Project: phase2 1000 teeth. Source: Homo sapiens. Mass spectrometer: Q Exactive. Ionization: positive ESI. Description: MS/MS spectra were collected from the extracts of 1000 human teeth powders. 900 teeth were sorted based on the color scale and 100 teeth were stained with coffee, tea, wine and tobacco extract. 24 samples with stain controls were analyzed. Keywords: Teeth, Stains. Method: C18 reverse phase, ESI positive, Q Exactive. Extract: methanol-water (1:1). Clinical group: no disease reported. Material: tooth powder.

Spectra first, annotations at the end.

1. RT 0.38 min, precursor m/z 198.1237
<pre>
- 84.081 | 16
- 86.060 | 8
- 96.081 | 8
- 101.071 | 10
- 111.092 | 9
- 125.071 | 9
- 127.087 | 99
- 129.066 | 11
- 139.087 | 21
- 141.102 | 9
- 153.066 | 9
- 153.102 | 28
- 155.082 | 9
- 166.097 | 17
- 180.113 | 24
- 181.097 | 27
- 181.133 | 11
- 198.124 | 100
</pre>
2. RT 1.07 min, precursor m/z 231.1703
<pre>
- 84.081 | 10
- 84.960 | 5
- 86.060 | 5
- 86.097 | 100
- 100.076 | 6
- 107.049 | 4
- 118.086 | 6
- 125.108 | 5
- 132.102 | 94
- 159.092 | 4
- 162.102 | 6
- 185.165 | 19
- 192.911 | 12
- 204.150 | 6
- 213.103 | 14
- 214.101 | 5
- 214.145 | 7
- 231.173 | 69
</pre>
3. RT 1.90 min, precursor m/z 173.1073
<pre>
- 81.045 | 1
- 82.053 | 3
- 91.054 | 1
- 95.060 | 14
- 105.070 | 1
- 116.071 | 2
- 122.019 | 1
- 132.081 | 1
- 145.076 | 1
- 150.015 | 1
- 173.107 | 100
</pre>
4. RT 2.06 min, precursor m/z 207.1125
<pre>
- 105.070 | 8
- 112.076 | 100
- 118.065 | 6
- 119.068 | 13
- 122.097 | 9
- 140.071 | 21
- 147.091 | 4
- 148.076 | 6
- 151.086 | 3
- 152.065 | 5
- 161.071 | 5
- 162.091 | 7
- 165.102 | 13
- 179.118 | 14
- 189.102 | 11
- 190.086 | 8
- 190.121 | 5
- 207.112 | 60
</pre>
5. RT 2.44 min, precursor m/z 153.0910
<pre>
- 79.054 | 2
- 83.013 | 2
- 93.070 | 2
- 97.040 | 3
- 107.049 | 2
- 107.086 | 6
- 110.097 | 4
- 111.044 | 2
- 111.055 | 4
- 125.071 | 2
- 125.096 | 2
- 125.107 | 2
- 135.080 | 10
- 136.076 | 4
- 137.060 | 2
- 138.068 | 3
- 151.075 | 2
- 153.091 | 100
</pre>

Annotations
1 (198.1237): The ion is C9H16N3O2+. Estimated probability 0.99.
Assigned peaks: m/z 198.124 C9H16N3O2+ (precursor) | m/z 181.097 C9H13N2O2+ (NH3 lost) | m/z 180.113 C9H14N3O+ (H2O lost) | m/z 166.097 C8H12N3O+ (CH4O lost) | m/z 155.082 C7H11N2O2+ (C2H5N lost) | m/z 153.102 C8H13N2O+ (CH3NO lost) | m/z 153.066 C7H9N2O2+ (C2H7N lost) | m/z 141.102 C7H13N2O+ (C2H3NO lost) | m/z 139.087 C7H11N2O+ (C2H5NO lost) | m/z 129.066 C5H9N2O2+ (C4H7N lost) | m/z 127.087 C6H11N2O+ (C3H5NO lost) | m/z 125.071 C6H9N2O+ (C3H7NO lost) | m/z 111.092 C6H11N2+ (C3H5NO2 lost) | m/z 101.071 C4H9N2O+ (C5H7NO lost) | m/z 96.081 C6H10N+ | m/z 86.060 C4H8NO+ | m/z 84.081 C5H10N+
2 (231.1703): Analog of 3-hydroxypentanoyl leucine (CCC(O)CC(=O)NC(CC(C)C)C(=O)O); mass difference -0.9840, +HN -O. 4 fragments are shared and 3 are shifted. Likely C11H22N2O3, observed as [M+H]+. The link is tentative.
Assigned peaks: m/z 231.173 C11H23N2O3+ (precursor) | m/z 185.165 C10H21N2O+ (CH2O2 lost) | m/z 132.102 C6H14NO2+ (C5H9NO lost) | m/z 100.076 C5H10NO+ | m/z 86.097 C5H12N+
3 (173.1073): The ion is C11H13N2+. Likely class: Benzene and substituted derivatives. Estimated probability 0.98.
Assigned peaks: m/z 173.107 C11H13N2+ (precursor) | m/z 145.076 C9H9N2+ (C2H4 lost) | m/z 132.081 C9H10N+ (C2H3N lost) | m/z 105.070 C8H9+ (C3H4N2 lost) | m/z 95.060 C5H7N2+ (C6H6 lost) | m/z 91.054 C7H7+ (C4H6N2 lost) | m/z 81.045 C4H5N2+ (C7H8 lost)
4 (207.1125): The ion is C11H15N2O2+. Estimated probability 0.97.
Assigned peaks: m/z 207.112 C11H15N2O2+ (precursor) | m/z 190.086 C11H12NO2+ (NH3 lost) | m/z 189.102 C11H13N2O+ (H2O lost) | m/z 179.118 C10H15N2O+ (CO lost) | m/z 165.102 C9H13N2O+ (C2H2O lost) | m/z 162.091 C10H12NO+ (CH3NO lost) | m/z 161.071 C9H9N2O+ (C2H6O lost) | m/z 148.076 C9H10NO+ (C2H5NO lost) | m/z 140.071 C7H10NO2+ (C4H5N lost) | m/z 122.097 C8H12N+ (C3H3NO2 lost) | m/z 118.065 C8H8N+ (C3H7NO2 lost) | m/z 112.076 C6H10NO+ (C5H5NO lost) | m/z 105.070 C8H9+
5 (153.0910): The ion is C9H13O2+. Estimated probability 1.00.
Assigned peaks: m/z 153.091 C9H13O2+ (precursor) | m/z 138.068 C8H10O2+• | m/z 137.060 C8H9O2+ (CH4 lost) | m/z 135.080 C9H11O+ (H2O lost) | m/z 125.096 C8H13O+ (CO lost) | m/z 111.044 C6H7O2+ (C3H6 lost) | m/z 107.086 C8H11+ (CH2O2 lost) | m/z 107.049 C7H7O+ (C2H6O lost) | m/z 93.070 C7H9+ (C2H4O2 lost) | m/z 83.013 C4H3O2+ (C5H10 lost) | m/z 79.054 C6H7+ (C3H6O2 lost)
Structure candidates for C9H12O2 [M+H]+, most likely first: CC1=CC(=O)CC(C)(C)C1=O 0.10 | 6,6-dimethylbicyclo[3.1.1]heptane-2,4-dione, CC1(C)C2CC1C(=O)CC2=O 0.07 | 1,7-dimethylbicyclo[2.2.1]heptane-2,3-dione, CC1C2CCC1(C)C(=O)C2=O 0.04 | none of these 0.79
